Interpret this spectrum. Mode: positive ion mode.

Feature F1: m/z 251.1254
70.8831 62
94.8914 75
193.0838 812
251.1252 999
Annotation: Ion formula C12H20NaO4+; adduct and structure open. (p = 0.97). RT = 149 s.
Fragment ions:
m/z 251.1252 C12H20NaO4+ (precursor)
m/z 193.0838 C9H14NaO3+ (C3H6O lost)

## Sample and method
MS platform: Q Exactive
Method: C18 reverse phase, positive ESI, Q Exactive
Run type: blank
Dataset: SD Zoo - Rhino fecal samples 2019
